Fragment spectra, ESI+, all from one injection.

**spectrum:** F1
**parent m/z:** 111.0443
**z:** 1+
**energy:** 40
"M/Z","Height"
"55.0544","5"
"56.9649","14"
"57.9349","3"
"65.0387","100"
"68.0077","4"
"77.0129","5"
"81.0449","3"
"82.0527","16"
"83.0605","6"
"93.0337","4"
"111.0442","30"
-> Likely formula C6H6O2 ([M+H]+, ion C6H7O2+). Class: Phenols. Confidence 0.97.
Fragment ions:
55.0544 = C4H7+ loss of C2O2
65.0387 = C5H5+ loss of CH2O2
111.0442 = precursor
Candidates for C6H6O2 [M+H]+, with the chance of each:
0.13 Resorcinol, Oc1cccc(O)c1
0.05 2-methylpyrylium-3-ol, Cc1[o+]cccc1[O-]
0.04 2-oxabicyclo[2.2.1]hept-5-en-3-one, O=C1OC2C=CC1C2
0.03 Catechol, Oc1ccccc1O
0.75 other

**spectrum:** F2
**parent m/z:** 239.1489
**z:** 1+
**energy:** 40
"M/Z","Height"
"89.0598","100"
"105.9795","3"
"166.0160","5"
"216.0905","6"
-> Likely formula C10H22O6 ([M+H]+, ion C10H23O6+). Confidence 0.95.
Fragment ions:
89.0598 = C4H9O2+ loss of C6H14O4
Candidates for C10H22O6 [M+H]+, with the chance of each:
0.43 pentaethylene glycol, OCCOCCOCCOCCOCCO
0.57 other

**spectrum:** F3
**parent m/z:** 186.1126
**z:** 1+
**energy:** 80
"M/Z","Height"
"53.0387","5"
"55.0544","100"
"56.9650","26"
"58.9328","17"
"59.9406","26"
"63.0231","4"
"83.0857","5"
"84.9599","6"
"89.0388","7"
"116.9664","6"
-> Composition C9H16NO3+; not identified further. Class: Carboxylic acids and derivatives. Confidence 0.99.
Fragment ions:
53.0387 = C4H5+ loss of C5H11NO3
55.0544 = C4H7+ loss of C5H9NO3
63.0231 = C5H3+ loss of C4H13NO3
83.0857 = C6H11+ loss of C3H5NO3
89.0388 = C7H5+ loss of C2H11NO3

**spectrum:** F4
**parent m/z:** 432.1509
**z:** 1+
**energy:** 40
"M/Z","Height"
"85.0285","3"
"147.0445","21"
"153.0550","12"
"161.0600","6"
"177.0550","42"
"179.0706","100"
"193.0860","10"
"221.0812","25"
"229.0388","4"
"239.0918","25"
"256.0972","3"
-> Likely formula C18H22O11 ([M+NH4]+, ion C18H26NO11+). Class: Organooxygen compounds. Confidence 0.97.
Fragment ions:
147.0445 = C9H7O2+
153.0550 = C8H9O3+
161.0600 = C10H9O2+
177.0550 = C10H9O3+
179.0706 = C10H11O3+
193.0860 = C11H13O3+
221.0812 = C12H13O4+
239.0918 = C12H15O5+ loss of C6H11NO6

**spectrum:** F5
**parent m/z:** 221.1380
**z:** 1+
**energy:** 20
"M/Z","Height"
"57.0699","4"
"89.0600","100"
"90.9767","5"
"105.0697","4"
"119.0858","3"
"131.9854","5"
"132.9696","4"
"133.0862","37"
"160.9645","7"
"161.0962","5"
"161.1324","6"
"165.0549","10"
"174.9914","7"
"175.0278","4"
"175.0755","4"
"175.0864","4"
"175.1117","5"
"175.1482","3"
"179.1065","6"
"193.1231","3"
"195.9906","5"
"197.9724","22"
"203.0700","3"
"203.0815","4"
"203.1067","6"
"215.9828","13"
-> Likely formula C10H20O5 ([M+H]+, ion C10H21O5+). Confidence 0.95.
Fragment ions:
89.0600 = C4H9O2+ loss of C6H12O3
133.0862 = C6H13O3+ loss of C4H8O2
Candidates, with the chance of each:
0.50 15-Crown-5, C1COCCOCCOCCOCCO1 as [M+H]+
0.14 pentaethylene glycol, OCCOCCOCCOCCOCCO as [M+H-H2O]+
0.36 other

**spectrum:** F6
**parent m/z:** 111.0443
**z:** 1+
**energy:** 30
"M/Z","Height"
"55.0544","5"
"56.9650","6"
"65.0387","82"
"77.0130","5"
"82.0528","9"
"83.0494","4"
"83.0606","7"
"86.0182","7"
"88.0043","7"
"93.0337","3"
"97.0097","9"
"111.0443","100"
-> Likely formula C6H6O2 ([M+H]+, ion C6H7O2+). Class: Phenols. Confidence 0.96.
Fragment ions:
55.0544 = C4H7+ loss of C2O2
65.0387 = C5H5+ loss of CH2O2
83.0494 = C5H7O+ loss of CO
111.0443 = precursor
Candidates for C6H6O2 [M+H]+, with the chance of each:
0.13 Resorcinol, Oc1cccc(O)c1
0.05 2-methylpyrylium-3-ol, Cc1[o+]cccc1[O-]
0.04 2-oxabicyclo[2.2.1]hept-5-en-3-one, O=C1OC2C=CC1C2
0.03 Catechol, Oc1ccccc1O
0.75 other

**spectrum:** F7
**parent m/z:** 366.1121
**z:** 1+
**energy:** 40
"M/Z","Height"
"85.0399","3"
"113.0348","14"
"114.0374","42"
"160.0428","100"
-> Likely formula C16H19N3O5S ([M+H]+, ion C16H20N3O5S+). Class: Peptidomimetics. Confidence 0.99.
Fragment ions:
113.0348 = C4H5N2O2+
114.0374 = C5H8NS+
160.0428 = C6H10NO2S+
Candidates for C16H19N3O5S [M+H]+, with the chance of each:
0.18 amoxicillin diketopiperazine, CC1(C)SC(C2NC(=O)C(c3ccc(O)cc3)NC2=O)NC1C(=O)O
0.82 other

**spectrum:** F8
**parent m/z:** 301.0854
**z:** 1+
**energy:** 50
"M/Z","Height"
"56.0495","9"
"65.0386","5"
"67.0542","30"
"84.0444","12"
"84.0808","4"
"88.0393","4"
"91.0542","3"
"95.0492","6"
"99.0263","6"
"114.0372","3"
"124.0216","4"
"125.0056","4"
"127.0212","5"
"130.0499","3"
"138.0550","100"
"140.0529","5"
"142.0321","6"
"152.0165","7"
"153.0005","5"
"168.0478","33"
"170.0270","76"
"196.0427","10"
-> Likely formula C12H16N2O5S ([M+H]+, ion C12H17N2O5S+). Class: Carboxylic acids and derivatives. Confidence 0.98.
Fragment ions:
56.0495 = C3H6N+
65.0386 = C5H5+
67.0542 = C5H7+
84.0444 = C4H6NO+
95.0492 = C6H7O+
99.0263 = C5H7S+
125.0056 = C6H5OS+ loss of C6H12N2O4
127.0212 = C6H7OS+ loss of C6H10N2O4
138.0550 = C7H8NO2+ loss of C5H9NO3S
140.0529 = C7H10NS+ loss of C5H7NO5
142.0321 = C6H8NOS+ loss of C6H9NO4
152.0165 = C7H6NOS+ loss of C5H11NO4
153.0005 = C7H5O2S+ loss of C5H12N2O3
168.0478 = C8H10NOS+ loss of C4H7NO4
170.0270 = C7H8NO2S+ loss of C5H9NO3
196.0427 = C9H10NO2S+ loss of C3H7NO3

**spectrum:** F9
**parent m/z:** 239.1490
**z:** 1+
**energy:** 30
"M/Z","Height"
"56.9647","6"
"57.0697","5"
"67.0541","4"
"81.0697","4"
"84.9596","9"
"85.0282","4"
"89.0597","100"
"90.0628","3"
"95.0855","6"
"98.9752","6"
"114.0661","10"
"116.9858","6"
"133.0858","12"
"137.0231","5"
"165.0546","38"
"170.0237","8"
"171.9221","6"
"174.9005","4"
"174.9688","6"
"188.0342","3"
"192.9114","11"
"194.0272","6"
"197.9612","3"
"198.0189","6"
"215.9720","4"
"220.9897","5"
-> Likely formula C10H22O6 ([M+H]+, ion C10H23O6+). Confidence 0.95.
Fragment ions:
57.0697 = C4H9+ loss of C6H14O6
81.0697 = C6H9+ loss of C4H14O6
85.0282 = C4H5O2+ loss of C6H18O4
89.0597 = C4H9O2+ loss of C6H14O4
95.0855 = C7H11+ loss of C3H12O6
133.0858 = C6H13O3+ loss of C4H10O3
Candidates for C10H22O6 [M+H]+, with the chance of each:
0.40 pentaethylene glycol, OCCOCCOCCOCCOCCO
0.60 other

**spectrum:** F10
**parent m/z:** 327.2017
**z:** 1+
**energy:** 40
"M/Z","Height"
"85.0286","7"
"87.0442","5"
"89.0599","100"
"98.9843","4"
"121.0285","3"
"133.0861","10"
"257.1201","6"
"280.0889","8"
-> C14H30O8, seen as [M+H]+; assigned to heptaethylene glycol, OCCOCCOCCOCCOCCOCCOCCO. Class: Organooxygen compounds. Confidence 0.94.
Fragment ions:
85.0286 = C4H5O2+
87.0442 = C4H7O2+
89.0599 = C4H9O2+
133.0861 = C6H13O3+ loss of C8H18O5
Candidates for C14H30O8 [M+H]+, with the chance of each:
0.94 heptaethylene glycol, OCCOCCOCCOCCOCCOCCOCCO
0.06 other

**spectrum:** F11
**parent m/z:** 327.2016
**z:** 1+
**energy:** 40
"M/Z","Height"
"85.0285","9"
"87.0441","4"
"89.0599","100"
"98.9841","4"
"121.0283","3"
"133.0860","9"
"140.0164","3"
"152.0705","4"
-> C14H30O8, seen as [M+H]+; assigned to heptaethylene glycol, OCCOCCOCCOCCOCCOCCOCCO. Class: Organooxygen compounds. Confidence 0.96.
Fragment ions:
85.0285 = C4H5O2+
87.0441 = C4H7O2+
89.0599 = C4H9O2+
133.0860 = C6H13O3+ loss of C8H18O5
Candidates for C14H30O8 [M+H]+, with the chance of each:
0.96 heptaethylene glycol, OCCOCCOCCOCCOCCOCCOCCO
0.04 other

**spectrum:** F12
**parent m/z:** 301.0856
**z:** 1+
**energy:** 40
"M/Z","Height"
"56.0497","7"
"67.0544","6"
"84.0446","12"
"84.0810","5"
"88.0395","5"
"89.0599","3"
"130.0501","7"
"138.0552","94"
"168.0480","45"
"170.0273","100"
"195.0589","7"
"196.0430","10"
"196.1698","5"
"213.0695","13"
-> Likely formula C12H16N2O5S ([M+H]+, ion C12H17N2O5S+). Class: Carboxylic acids and derivatives. Confidence 0.98.
Fragment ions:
56.0497 = C3H6N+
67.0544 = C5H7+
84.0446 = C4H6NO+
84.0810 = C5H10N+
88.0395 = C3H6NO2+
130.0501 = C5H8NO3+ loss of C7H9NO2S
138.0552 = C7H8NO2+ loss of C5H9NO3S
168.0480 = C8H10NOS+ loss of C4H7NO4
170.0273 = C7H8NO2S+ loss of C5H9NO3
195.0589 = C9H11N2OS+ loss of C3H6O4
196.0430 = C9H10NO2S+ loss of C3H7NO3
213.0695 = C9H13N2O2S+ loss of C3H4O3

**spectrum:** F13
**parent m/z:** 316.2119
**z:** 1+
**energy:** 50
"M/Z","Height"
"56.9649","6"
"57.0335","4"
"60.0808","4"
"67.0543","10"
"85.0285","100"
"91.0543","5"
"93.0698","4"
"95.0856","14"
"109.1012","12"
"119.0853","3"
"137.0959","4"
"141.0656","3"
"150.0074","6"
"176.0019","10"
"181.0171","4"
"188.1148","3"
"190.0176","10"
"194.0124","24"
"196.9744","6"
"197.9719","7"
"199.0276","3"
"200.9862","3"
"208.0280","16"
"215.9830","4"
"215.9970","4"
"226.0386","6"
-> CAR 9:1;O, C16H29NO5, [M+H]+; acylcarnitine by its class-specific fragments. Only the carbons, unsaturation and extra oxygens of the chain are known.
Fragment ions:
67.0543 = C5H7+
85.0285 = C4H5O2+
91.0543 = C7H7+
93.0698 = C7H9+
95.0856 = C7H11+
109.1012 = C8H13+
137.0959 = C9H13O+ loss of C7H17NO4

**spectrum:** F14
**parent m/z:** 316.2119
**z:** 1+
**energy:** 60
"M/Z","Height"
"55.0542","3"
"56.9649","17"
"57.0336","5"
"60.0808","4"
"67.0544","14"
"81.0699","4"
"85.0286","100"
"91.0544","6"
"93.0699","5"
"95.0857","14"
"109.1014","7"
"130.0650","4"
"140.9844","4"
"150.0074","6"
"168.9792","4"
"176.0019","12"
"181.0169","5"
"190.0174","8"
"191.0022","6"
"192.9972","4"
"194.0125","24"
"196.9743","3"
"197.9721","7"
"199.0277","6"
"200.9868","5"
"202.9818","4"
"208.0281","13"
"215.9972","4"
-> Level 3: CAR 9:1;O | C16H29NO5 | [M+H]+.
Fragment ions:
57.0336 = C3H5O+
60.0808 = C3H10N+
67.0544 = C5H7+
81.0699 = C6H9+
85.0286 = C4H5O2+
91.0544 = C7H7+
93.0699 = C7H9+
95.0857 = C7H11+
109.1014 = C8H13+
130.0650 = C9H8N+ loss of C7H22O5

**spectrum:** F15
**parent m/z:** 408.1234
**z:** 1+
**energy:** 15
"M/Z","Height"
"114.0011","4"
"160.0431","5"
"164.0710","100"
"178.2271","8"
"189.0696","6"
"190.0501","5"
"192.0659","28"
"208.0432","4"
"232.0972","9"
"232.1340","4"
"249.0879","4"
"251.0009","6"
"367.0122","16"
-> Likely formula C18H21N3O6S ([M+H]+, ion C18H22N3O6S+). Class: Peptidomimetics. Confidence 0.97.
Fragment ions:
114.0011 = C4H4NOS+
160.0431 = C6H10NO2S+
164.0710 = C9H10NO2+
190.0501 = C10H8NO3+
192.0659 = C10H10NO3+
208.0432 = C10H10NO2S+
232.0972 = C13H14NO3+ loss of C5H8N2O3S
232.1340 = C14H18NO2+ loss of C4H4N2O4S
249.0879 = C12H13N2O4+ loss of C6H9NO2S
251.0009 = C11H7O5S+ loss of C7H15N3O
Candidates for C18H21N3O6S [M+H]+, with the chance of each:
0.09 CC(=O)NC(C(=O)NC1C(=O)N2C1SC(C)(C)C2C(=O)O)c1ccc(O)cc1 (in silico)
0.05 CC(=O)Oc1ccc(C(N)C(=O)NC2C(=O)N3C2SC(C)(C)C3C(=O)O)cc1
0.86 other

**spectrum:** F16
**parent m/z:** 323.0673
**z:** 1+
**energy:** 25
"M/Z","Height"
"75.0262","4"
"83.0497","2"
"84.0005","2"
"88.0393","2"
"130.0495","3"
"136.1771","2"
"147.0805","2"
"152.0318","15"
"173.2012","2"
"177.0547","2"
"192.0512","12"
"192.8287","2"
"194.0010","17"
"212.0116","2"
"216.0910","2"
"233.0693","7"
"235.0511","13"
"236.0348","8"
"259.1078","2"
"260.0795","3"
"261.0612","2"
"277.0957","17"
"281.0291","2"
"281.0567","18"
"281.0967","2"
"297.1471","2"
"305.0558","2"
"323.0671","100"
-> Likely formula C12H16N2O5S ([M+Na]+, ion C12H16N2NaO5S+). Class: Carboxylic acids and derivatives. Another ion of the same compound would help confirm this. Confidence 0.91.
Fragment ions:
75.0262 = C3H7S+
83.0497 = C5H7O+
88.0393 = C3H6NO2+
130.0495 = C5H8NO3+ loss of C7H8NNaO2S
147.0805 = C10H11O+ loss of C2H5N2NaO4S
152.0318 = C5H7NNaO3+ loss of C7H9NO2S
177.0547 = C10H9O3+ loss of C2H7N2NaO2S
192.0512 = C7H9N2NaO3+•
194.0010 = C7H7NaO3S+•
235.0511 = C9H12N2NaO2S+ loss of C3H4O3
236.0348 = C9H11NNaO3S+ loss of C3H5NO2
261.0612 = C11H12NNaO5+•
281.0567 = C10H14N2NaO4S+ loss of C2H2O
323.0671 = precursor

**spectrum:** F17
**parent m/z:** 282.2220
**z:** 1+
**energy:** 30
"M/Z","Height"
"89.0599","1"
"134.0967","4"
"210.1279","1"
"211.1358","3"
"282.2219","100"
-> Composition C20H28N+; not identified further. Confidence 0.99.
Fragment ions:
134.0967 = C9H12N+ loss of C11H16
210.1279 = C15H16N+ loss of C5H12
211.1358 = C15H17N+•
282.2219 = precursor

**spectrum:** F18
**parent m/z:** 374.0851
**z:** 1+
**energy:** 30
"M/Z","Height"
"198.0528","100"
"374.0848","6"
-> Likely formula C16H17NO8 ([M+Na]+, ion C16H17NNaO8+). Confidence 0.95.
Fragment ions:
198.0528 = C10H9NNaO2+ loss of C6H8O6
374.0848 = precursor

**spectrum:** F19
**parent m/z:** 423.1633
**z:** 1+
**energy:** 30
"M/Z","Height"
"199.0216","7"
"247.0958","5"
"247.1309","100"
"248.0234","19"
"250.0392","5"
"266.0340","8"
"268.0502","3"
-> Likely formula C19H28O9 ([M+Na]+, ion C19H28NaO9+). Confidence 0.91.
Fragment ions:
199.0216 = C6H8NaO6+
247.1309 = C13H20NaO3+ loss of C6H8O6

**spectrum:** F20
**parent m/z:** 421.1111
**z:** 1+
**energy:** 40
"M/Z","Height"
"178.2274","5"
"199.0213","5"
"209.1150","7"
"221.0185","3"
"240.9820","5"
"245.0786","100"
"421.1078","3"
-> Likely formula C18H22O10 ([M+Na]+, ion C18H22NaO10+). Confidence 0.91.
Fragment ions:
199.0213 = C6H8NaO6+
209.1150 = C10H18NaO3+
245.0786 = C12H14NaO4+ loss of C6H8O6
421.1078 = precursor

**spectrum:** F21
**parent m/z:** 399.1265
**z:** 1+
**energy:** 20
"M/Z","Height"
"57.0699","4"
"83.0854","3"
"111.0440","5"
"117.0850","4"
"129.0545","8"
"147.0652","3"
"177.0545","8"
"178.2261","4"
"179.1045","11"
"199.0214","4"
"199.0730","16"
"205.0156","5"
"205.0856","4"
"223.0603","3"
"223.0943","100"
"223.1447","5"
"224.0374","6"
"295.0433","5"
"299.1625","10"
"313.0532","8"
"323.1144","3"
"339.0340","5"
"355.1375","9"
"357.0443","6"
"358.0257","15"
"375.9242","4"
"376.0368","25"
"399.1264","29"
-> Likely formula C16H24O10 ([M+Na]+, ion C16H24NaO10+). Confidence 0.92.
Fragment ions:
111.0440 = C6H7O2+
129.0545 = C6H9O3+
177.0545 = C10H9O3+
179.1045 = C9H16NaO2+
199.0214 = C6H8NaO6+
199.0730 = C11H12NaO2+
223.0943 = C10H16NaO4+ loss of C6H8O6
295.0433 = C11H12NaO8+ loss of C5H12O2
313.0532 = C11H14NaO9+ loss of C5H10O
355.1375 = C15H24NaO8+ loss of CO2
399.1264 = precursor

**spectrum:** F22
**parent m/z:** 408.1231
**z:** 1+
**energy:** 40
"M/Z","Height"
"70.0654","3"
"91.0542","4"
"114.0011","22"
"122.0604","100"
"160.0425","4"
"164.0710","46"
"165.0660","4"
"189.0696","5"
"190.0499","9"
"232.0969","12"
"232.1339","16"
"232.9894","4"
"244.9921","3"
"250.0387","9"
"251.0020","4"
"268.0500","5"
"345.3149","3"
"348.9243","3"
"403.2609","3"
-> Likely formula C18H21N3O6S ([M+H]+, ion C18H22N3O6S+). Class: Peptidomimetics. Confidence 0.98.
Fragment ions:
91.0542 = C7H7+
114.0011 = C4H4NOS+
122.0604 = C7H8NO+
160.0425 = C6H10NO2S+
164.0710 = C9H10NO2+
165.0660 = C8H9N2O2+
190.0499 = C10H8NO3+
232.0969 = C13H14NO3+ loss of C5H8N2O3S
232.1339 = C14H18NO2+ loss of C4H4N2O4S
250.0387 = C8H12NO6S+ loss of C10H10N2
251.0020 = C11H7O5S+ loss of C7H15N3O
Candidates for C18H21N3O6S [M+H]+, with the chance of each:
0.07 CC(=O)Oc1ccc(C(N)C(=O)NC2C(=O)N3C2SC(C)(C)C3C(=O)O)cc1
0.04 CC(=O)NC(C(=O)NC1C(=O)N2C1SC(C)(C)C2C(=O)O)c1ccc(O)cc1 (in silico)
0.89 other

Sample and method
Species named by the depositors: Homo sapiens
Study: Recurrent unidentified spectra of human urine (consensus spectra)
